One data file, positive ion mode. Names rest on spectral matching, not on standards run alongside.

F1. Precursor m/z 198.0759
(198.076, 100%) <C9H12NO4+ precursor>
(138.055, 22%) <C7H8NO2+ (loss of C2H4O2)>
(125.047, 10%) <C6H7NO2+•>
(166.050, 10%) <C8H8NO3+ (loss of CH4O)>
(180.066, 7%) <C9H10NO3+ (loss of H2O)>
(110.060, 6%) <C6H8NO+ (loss of C3H4O3)>
(148.039, 5%) <C8H6NO2+ (loss of CH6O2)>
(70.066, 5%) <C4H8N+>
(125.060, 5%) <C7H9O2+ (loss of C2H3NO2)>
(153.055, 4%) <C8H9O3+ (loss of CH3NO)>
Identity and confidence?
Composition C9H12NO4+; not identified further. RT 1.2 min.

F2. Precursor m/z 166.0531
(74.024, 100%) <C2H4NO2+ (loss of C3H8OS)>
(75.027, 22%)
(102.055, 21%) <C4H8NO2+ (loss of CH4OS)>
(149.027, 16%) <C5H9O3S+ (loss of NH3)>
(166.053, 10%) <C5H12NO3S+ precursor>
(74.061, 4%) <C3H8NO+ (loss of C2H4O2S)>
(120.081, 4%)
(108.045, 3%)
What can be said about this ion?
Level 2: Methionine sulfoxide | C5H11NO3S | [M+H]+ | CS(=O)CCC(N)C(=O)O. Belongs to Organic acids and derivatives > Carboxylic acids and derivatives. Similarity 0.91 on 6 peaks. RT 1.2 min.

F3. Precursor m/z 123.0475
(105.037, 100%) <C4H9OS+ (loss of H2O)>
(77.006, 23%) <C2H5OS+ (loss of C2H6O)>
(123.048, 11%) <C4H11O2S+ precursor>
(75.027, 2%)
Best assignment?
C4H11O2S+; most likely C4H10O2S as [M+H]+. No structure assigned. Likely class: Sulfenyl compounds. RT 1.4 min.
Structure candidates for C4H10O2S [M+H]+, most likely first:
  Thiodiglycol, OCCSCCO, p=0.48
  4-sulfanylbutane-1,3-diol, OCCC(O)CS, p=0.05
  not listed, p=0.47

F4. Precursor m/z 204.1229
(204.123, 100%) <C9H18NO4+ precursor>
(99.045, 26%) <C5H7O2+>
(145.050, 12%) <C6H9O4+ (loss of C3H9N)>
(71.050, 9%) <C4H7O+>
(186.113, 6%) <C9H16NO3+ (loss of H2O)>
(126.055, 5%) <C6H8NO2+ (loss of C3H10O2)>
(144.065, 4%) <C6H10NO3+ (loss of C3H8O)>
(127.039, 4%) <C6H7O3+ (loss of C3H11NO)>
(138.055, 3%) <C7H8NO2+ (loss of C2H10O2)>
(84.045, 2%) <C4H6NO+>
What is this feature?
Composition C9H18NO4+; not identified further. RT 1.6 min.

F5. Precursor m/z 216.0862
(96.045, 100%) <C5H6NO+>
(198.076, 51%) <C9H12NO4+ (loss of H2O)>
(138.055, 32%) <C7H8NO2+ (loss of C2H6O3)>
(114.055, 25%) <C5H8NO2+>
(166.050, 17%) <C8H8NO3+ (loss of CH6O2)>
(153.055, 9%) <C8H9O3+ (loss of CH5NO2)>
(216.087, 7%) <C9H14NO5+ precursor>
(110.060, 7%) <C6H8NO+>
(149.023, 7%) <C8H5O3+ (loss of CH9NO2)>
(180.065, 6%) <C9H10NO3+ (loss of 2 H2O)>
Best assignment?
Best ion formula, uncertain: C9H14NO5+. RT 1.2 min.

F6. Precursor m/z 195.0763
(72.045, 100%) <C3H6NO+>
(195.077, 58%) <C9H11N2O3+ precursor>
(124.039, 21%) <C6H6NO2+ (loss of C3H5NO)>
(136.047, 8%)
(125.071, 7%) <C6H9N2O+ (loss of C3H2O2)>
(124.958, 7%)
(177.055, 7%)
(149.060, 5%)
(70.066, 5%) <C4H8N+>
(109.959, 5%)
What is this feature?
Composition C9H11N2O3+; not identified further. RT 1.2 min.

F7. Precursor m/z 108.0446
(108.045, 100%) <C6H6NO+ precursor>
(80.050, 80%) <C5H6N+ (loss of CO)>
(81.034, 13%) <C5H5O+ (loss of HCN)>
(96.045, 4%)
(71.930, 2%)
(79.018, 2%)
Annotation?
Composition C6H6NO+; not identified further. RT 1.1 min.

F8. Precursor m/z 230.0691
(138.022, 100%) <C3H8NO3S+ (loss of C3H8O3)>
(230.069, 37%) <C6H16NO6S+ precursor>
(126.022, 28%) <C2H8NO3S+>
(164.038, 15%) <C5H10NO3S+ (loss of CH6O3)>
(120.012, 14%) <C3H6NO2S+>
(108.012, 9%) <C2H6NO2S+>
(212.059, 8%) <C6H14NO5S+ (loss of H2O)>
(196.061, 3%)
Annotation?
Putatively TES (C6H15NO6S, [M+H]+): O=S(=O)(O)CCNC(CO)(CO)CO. Compound class: Organic sulfonic acids and derivatives. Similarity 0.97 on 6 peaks. RT 1.2 min.

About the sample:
Species named by the depositors: Streptomyces
Instrument: Q Exactive
Sample metadata: genotype: wild type; extract: methanol
Study: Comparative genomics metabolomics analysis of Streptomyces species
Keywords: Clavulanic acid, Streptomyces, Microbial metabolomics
